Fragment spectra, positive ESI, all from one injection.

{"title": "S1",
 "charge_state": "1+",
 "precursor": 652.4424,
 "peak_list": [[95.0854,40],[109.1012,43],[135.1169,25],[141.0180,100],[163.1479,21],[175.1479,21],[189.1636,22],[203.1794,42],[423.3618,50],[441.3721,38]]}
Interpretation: Likely formula C36H58O9 ([M+NH4]+, ion C36H62NO9+). Confidence 0.96. Retention time: 4.8 min.
Peak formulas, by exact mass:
m/z 95.0854 C7H11+
m/z 109.1012 C8H13+
m/z 135.1169 C10H15+
m/z 141.0180 C6H5O4+
m/z 163.1479 C12H19+
m/z 175.1479 C13H19+
m/z 189.1636 C14H21+
m/z 203.1794 C15H23+
m/z 423.3618 C30H47O+
m/z 441.3721 C30H49O2+

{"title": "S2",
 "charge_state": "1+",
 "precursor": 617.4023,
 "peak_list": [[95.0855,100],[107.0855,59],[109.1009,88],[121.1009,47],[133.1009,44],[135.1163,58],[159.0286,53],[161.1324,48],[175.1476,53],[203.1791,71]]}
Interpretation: Level 3: related to the [M+H]+ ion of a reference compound, CC(=O)OCC1(C)C(OC(C)=O)CCC2(C)CC3CCC4C(=CC(=O)C5C(C)(C)C(OC(C)=O)CCC45C)CC3(C)CC21, with +H2O (+18.0106 Da). Ion formula C36H57O8+. Probably water added: a hydrated form, or a less dehydrated ion of the same compound; the site is not known. The formula is firmer than the structure. Retention time: 4.8 min.
Peak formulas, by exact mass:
m/z 95.0855 C7H11+
m/z 107.0855 C8H11+
m/z 109.1009 C8H13+
m/z 133.1009 C10H13+
m/z 135.1163 C10H15+
m/z 159.0286 C6H7O5+
m/z 161.1324 C12H17+
m/z 175.1476 C13H19+
m/z 203.1791 C15H23+

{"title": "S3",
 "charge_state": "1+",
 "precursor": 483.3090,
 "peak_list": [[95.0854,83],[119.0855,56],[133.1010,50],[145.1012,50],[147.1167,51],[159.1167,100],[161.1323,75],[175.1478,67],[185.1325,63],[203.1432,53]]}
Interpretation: Level 3: related to the [M+H]+ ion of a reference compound, C#CCOC(=O)C1(C)CCC2(C)CCC3(C)C(=C2C1)CC(=O)C1C2(C)CCC(OC(C)=O)C(C)(C)C2CCC13C, with -C5H8 (-68.0626 Da). So [M+H]+ of C30H42O5. Treat the relationship as a lead only. Retention time: 4.7 min.
Peak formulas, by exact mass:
m/z 95.0854 C7H11+
m/z 119.0855 C9H11+
m/z 133.1010 C10H13+
m/z 145.1012 C11H13+
m/z 147.1167 C11H15+
m/z 159.1167 C12H15+
m/z 161.1323 C12H17+
m/z 175.1478 C13H19+
m/z 185.1325 C14H17+
m/z 203.1432 C14H19O+

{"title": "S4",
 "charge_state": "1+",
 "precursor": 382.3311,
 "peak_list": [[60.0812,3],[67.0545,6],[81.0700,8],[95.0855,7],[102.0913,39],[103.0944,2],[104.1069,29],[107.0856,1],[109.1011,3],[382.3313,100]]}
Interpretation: Ion formula C23H44NO3+; adduct and structure open. Likely class: Fatty Acyls. Confidence 1.00. Retention time: 4.8 min.
Peak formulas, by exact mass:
m/z 60.0812 C3H10N+
m/z 67.0545 C5H7+
m/z 81.0700 C6H9+
m/z 95.0855 C7H11+
m/z 102.0913 C5H12NO+
m/z 104.1069 C5H14NO+
m/z 109.1011 C8H13+
m/z 382.3313 precursor

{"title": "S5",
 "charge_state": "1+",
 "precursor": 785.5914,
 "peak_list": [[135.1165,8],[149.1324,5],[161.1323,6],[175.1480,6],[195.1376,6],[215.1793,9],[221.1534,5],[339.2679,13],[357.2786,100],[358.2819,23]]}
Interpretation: Ion formula C48H81O8+; adduct and structure open. Likely class: Steroids and steroid derivatives. Confidence 1.00. Retention time: 4.9 min.
Structure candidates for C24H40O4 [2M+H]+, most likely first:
Deoxycholic acid, CC(CCC(=O)O)C1CCC2C3CCC4CC(O)CCC4(C)C3CC(O)C12C, p=0.30
ChenoDeoxyCholic acid, CC(CCC(=O)O)C1CCC2C3C(O)CC4CC(O)CCC4(C)C3CCC12C, p=0.13
Hyodeoxycholic acid, CC(CCC(=O)O)C1CCC2C3CC(O)C4CC(O)CCC4(C)C3CCC12C, p=0.05
CC(CCC(=O)O)C1CCC2C3CCC4CC(O)CCC4(C)C3C(O)CC12C, p=0.04
1beta,3alpha-Dihydroxy-5beta-cholan-24-oic Acid, CC(CCC(=O)O)C1CCC2C3CCC4CC(O)CC(O)C4(C)C3CCC12C, p=0.03
none of these, p=0.45
Peak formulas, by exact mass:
m/z 135.1165 C10H15+
m/z 149.1324 C11H17+
m/z 161.1323 C12H17+
m/z 175.1480 C13H19+
m/z 195.1376 C12H19O2+
m/z 215.1793 C16H23+
m/z 221.1534 C14H21O2+
m/z 339.2679 C24H35O+
m/z 357.2786 C24H37O2+

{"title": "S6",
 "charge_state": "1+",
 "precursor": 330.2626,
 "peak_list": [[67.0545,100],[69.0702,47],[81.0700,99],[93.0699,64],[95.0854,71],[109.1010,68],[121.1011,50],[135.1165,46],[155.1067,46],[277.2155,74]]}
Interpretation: Likely formula C18H32O4 ([M+NH4]+, ion C18H36NO4+). Confidence 0.97. Retention time: 4.8 min.
Peak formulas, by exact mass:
m/z 67.0545 C5H7+
m/z 69.0702 C5H9+
m/z 81.0700 C6H9+
m/z 93.0699 C7H9+
m/z 95.0854 C7H11+
m/z 109.1010 C8H13+
m/z 135.1165 C10H15+ (C8H21NO4 lost)
m/z 155.1067 C9H15O2+ (C9H21NO2 lost)
m/z 277.2155 C18H29O2+ (2 H2O + NH3 lost)

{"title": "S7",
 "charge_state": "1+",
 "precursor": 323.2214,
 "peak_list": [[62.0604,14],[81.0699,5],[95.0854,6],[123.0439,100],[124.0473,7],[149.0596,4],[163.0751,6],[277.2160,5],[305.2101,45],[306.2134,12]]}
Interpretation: Ion formula C19H31O4+; adduct and structure open. Confidence 1.00. Retention time: 4.9 min.
Peak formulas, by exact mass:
m/z 81.0699 C6H9+
m/z 95.0854 C7H11+
m/z 123.0439 C7H7O2+
m/z 149.0596 C9H9O2+ (C10H22O2 lost)
m/z 163.0751 C10H11O2+ (C9H20O2 lost)
m/z 277.2160 C18H29O2+ (CH2O2 lost)
m/z 305.2101 C19H29O3+ (H2O lost)

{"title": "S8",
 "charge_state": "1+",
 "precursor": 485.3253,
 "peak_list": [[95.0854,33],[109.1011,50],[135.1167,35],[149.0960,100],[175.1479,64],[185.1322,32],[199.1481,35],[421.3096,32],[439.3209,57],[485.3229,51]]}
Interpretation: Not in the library, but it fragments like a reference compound (C=C(C)C1CCC2(C(=O)O)CCC3(C)C(CCC4C5(C)CCC(=O)C(C)(C)C5C(O)CC43C)C12) offset by +13.9793 = +O -H2. Formula C30H44O5, [M+H]+. The link is tentative. Retention time: 4.9 min.
Peak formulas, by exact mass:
m/z 95.0854 C7H11+
m/z 109.1011 C8H13+
m/z 135.1167 C10H15+
m/z 149.0960 C10H13O+
m/z 175.1479 C13H19+
m/z 185.1322 C14H17+
m/z 199.1481 C15H19+
m/z 421.3096 C29H41O2+ (CH2O2 + H2O lost)
m/z 485.3229 precursor

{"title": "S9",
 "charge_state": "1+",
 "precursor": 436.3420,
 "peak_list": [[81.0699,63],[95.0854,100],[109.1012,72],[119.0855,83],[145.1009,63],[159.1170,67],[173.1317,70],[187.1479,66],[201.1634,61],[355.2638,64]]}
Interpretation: Ion formula C26H46NO4+; adduct and structure open. Confidence 1.00. Retention time: 4.7 min.
Peak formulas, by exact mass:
m/z 81.0699 C6H9+
m/z 95.0854 C7H11+
m/z 109.1012 C8H13+
m/z 119.0855 C9H11+
m/z 145.1009 C11H13+
m/z 159.1170 C12H15+
m/z 173.1317 C13H17+
m/z 187.1479 C14H19+
m/z 201.1634 C15H21+
m/z 355.2638 C24H35O2+ (C2H11NO2 lost)

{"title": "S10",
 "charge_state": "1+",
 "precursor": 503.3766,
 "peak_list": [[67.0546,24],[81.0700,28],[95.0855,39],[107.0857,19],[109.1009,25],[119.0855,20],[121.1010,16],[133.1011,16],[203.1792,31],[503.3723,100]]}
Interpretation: Ion formula C31H51O5+; adduct and structure open. Confidence 0.97. Retention time: 4.8 min.
Peak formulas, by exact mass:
m/z 67.0546 C5H7+
m/z 81.0700 C6H9+
m/z 95.0855 C7H11+
m/z 107.0857 C8H11+
m/z 109.1009 C8H13+
m/z 119.0855 C9H11+
m/z 133.1011 C10H13+
m/z 203.1792 C15H23+
m/z 503.3723 precursor

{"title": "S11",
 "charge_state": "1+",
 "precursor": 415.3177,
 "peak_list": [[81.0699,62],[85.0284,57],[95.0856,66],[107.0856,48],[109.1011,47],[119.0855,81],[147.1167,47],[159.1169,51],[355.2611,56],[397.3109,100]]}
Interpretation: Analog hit: Muricholic acid | CC(CCC(=O)O)C1CCC2C3C(O)C(O)C4CC(O)CCC4(C)C3CCC12C | [M+H-2H2O]+ | delta +42.0470 | +C3H6. Ion formula C27H43O3+. The scaffold is a hypothesis. Retention time: 4.8 min.
Peak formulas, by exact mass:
m/z 81.0699 C6H9+
m/z 95.0856 C7H11+
m/z 107.0856 C8H11+
m/z 109.1011 C8H13+
m/z 119.0855 C9H11+
m/z 147.1167 C11H15+
m/z 159.1169 C12H15+
m/z 355.2611 C24H35O2+ (C3H8O lost)

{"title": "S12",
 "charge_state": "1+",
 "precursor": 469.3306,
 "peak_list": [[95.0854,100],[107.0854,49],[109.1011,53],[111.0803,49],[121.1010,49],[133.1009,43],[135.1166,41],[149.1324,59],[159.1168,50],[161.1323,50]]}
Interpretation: Ion formula C30H45O4+; adduct and structure open. Confidence 1.00. Retention time: 4.9 min.
Peak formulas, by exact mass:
m/z 95.0854 C7H11+
m/z 107.0854 C8H11+
m/z 109.1011 C8H13+
m/z 111.0803 C7H11O+
m/z 133.1009 C10H13+
m/z 135.1166 C10H15+
m/z 149.1324 C11H17+
m/z 159.1168 C12H15+
m/z 161.1323 C12H17+

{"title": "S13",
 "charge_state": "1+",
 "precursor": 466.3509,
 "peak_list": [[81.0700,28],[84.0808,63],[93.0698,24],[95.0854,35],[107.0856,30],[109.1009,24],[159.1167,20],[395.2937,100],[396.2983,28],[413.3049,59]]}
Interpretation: Ion formula C27H48NO5+; adduct and structure open. Likely class: Steroids and steroid derivatives. Confidence 1.00. Retention time: 4.9 min.
Peak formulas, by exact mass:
m/z 81.0700 C6H9+
m/z 93.0698 C7H9+
m/z 95.0854 C7H11+
m/z 107.0856 C8H11+
m/z 109.1009 C8H13+
m/z 159.1167 C12H15+
m/z 395.2937 C27H39O2+ (H9NO3 lost)
m/z 413.3049 C27H41O3+ (2 H2O + NH3 lost)

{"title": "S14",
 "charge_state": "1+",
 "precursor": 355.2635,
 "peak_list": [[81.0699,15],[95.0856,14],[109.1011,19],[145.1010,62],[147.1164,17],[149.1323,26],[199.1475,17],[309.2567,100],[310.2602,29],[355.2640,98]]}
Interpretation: Ion formula C24H35O2+; adduct and structure open. Confidence 1.00. Retention time: 4.8 min.
Peak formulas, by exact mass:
m/z 81.0699 C6H9+
m/z 95.0856 C7H11+
m/z 109.1011 C8H13+
m/z 145.1010 C11H13+
m/z 147.1164 C11H15+
m/z 149.1323 C11H17+
m/z 199.1475 C15H19+ (C9H16O2 lost)
m/z 309.2567 C23H33+ (CH2O2 lost)
m/z 355.2640 precursor

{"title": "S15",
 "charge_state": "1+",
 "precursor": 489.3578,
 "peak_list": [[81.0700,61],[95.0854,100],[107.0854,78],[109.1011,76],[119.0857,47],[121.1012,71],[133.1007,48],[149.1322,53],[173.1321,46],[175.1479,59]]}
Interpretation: Ion formula C30H49O5+; adduct and structure open. Confidence 0.99. Retention time: 4.6 min.
Peak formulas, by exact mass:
m/z 81.0700 C6H9+
m/z 95.0854 C7H11+
m/z 107.0854 C8H11+
m/z 109.1011 C8H13+
m/z 119.0857 C9H11+
m/z 133.1007 C10H13+
m/z 149.1322 C11H17+
m/z 173.1321 C13H17+
m/z 175.1479 C13H19+

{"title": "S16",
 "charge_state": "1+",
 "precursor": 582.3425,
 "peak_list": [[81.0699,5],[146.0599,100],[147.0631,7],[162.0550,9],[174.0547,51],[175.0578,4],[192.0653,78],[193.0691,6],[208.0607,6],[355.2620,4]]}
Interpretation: Likely formula C34H47NO7 ([M+H]+, ion C34H48NO7+). Likely class: Steroids and steroid derivatives. Confidence 0.95. Retention time: 4.9 min.
Structure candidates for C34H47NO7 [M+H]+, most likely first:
CC(CCC(=O)O)C1CCC2C3C(O)CC4CC(OC(=O)CC5C(=O)Nc6ccccc65)CCC4(C)C3CC(O)C12C (in silico), p=0.17
none of these, p=0.83
Peak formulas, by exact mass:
m/z 81.0699 C6H9+
m/z 146.0599 C9H8NO+
m/z 162.0550 C9H8NO2+
m/z 174.0547 C10H8NO2+
m/z 192.0653 C10H10NO3+
m/z 208.0607 C10H10NO4+

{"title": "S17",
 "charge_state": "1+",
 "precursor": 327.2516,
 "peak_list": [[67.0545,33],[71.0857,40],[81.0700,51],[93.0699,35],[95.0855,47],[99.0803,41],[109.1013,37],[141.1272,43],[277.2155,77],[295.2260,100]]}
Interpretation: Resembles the [M+H-H2O]+ spectrum of FA 18:1;O methyl ester (m/z 295.2632); the precursor differs by +O2. Ion formula C19H35O4+. The link is tentative. Retention time: 4.9 min.
Peak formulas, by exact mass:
m/z 67.0545 C5H7+
m/z 71.0857 C5H11+
m/z 81.0700 C6H9+
m/z 93.0699 C7H9+
m/z 95.0855 C7H11+
m/z 109.1013 C8H13+
m/z 277.2155 C18H29O2+ (CH6O2 lost)
m/z 295.2260 C18H31O3+ (CH4O lost)

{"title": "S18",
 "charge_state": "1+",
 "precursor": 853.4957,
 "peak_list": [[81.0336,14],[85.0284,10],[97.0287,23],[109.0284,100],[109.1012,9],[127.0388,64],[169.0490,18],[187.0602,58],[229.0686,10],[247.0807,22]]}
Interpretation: Likely formula C45H72O15 ([M+H]+, ion C45H73O15+). Confidence 0.95. Retention time: 4.8 min.
Peak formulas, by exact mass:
m/z 81.0336 C5H5O+
m/z 85.0284 C4H5O2+
m/z 97.0287 C5H5O2+
m/z 109.0284 C6H5O2+
m/z 109.1012 C8H13+
m/z 127.0388 C6H7O3+
m/z 169.0490 C8H9O4+
m/z 187.0602 C8H11O5+
m/z 247.0807 C10H15O7+

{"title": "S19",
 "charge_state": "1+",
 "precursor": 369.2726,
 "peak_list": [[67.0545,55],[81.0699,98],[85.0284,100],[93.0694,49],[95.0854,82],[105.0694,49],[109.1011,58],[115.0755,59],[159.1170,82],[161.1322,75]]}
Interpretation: Level 4: C20H37N2O4+. Retention time: 4.6 min.
Peak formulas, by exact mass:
m/z 67.0545 C5H7+
m/z 81.0699 C6H9+
m/z 85.0284 C4H5O2+
m/z 93.0694 C7H9+
m/z 95.0854 C7H11+
m/z 105.0694 C8H9+
m/z 109.1011 C8H13+
m/z 115.0755 C6H11O2+
m/z 159.1170 C12H15+
m/z 161.1322 C12H17+

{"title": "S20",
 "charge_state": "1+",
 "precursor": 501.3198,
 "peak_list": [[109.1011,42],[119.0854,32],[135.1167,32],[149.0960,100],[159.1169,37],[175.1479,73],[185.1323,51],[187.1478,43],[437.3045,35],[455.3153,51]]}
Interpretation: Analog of ilexgeninA (CC1CCC2(C(=O)O)CCC3(C)C(=CCC4C5(C)CCC(O)C(C)(C(=O)O)C5CCC43C)C2C1(C)O); mass difference -2.0157, -H2. Likely C30H44O6, observed as [M+H]+. The scaffold is a hypothesis. Retention time: 4.6 min.
Peak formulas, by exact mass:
m/z 109.1011 C8H13+
m/z 119.0854 C9H11+
m/z 135.1167 C10H15+
m/z 159.1169 C12H15+
m/z 175.1479 C13H19+
m/z 185.1323 C14H17+
m/z 187.1478 C14H19+
m/z 437.3045 C29H41O3+ (CH2O2 + H2O lost)

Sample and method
Source: Mus musculus
Mass spectrometer: Q Exactive
This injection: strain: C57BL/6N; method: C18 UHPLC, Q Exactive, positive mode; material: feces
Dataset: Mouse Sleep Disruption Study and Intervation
Keywords: Sleep Disruption
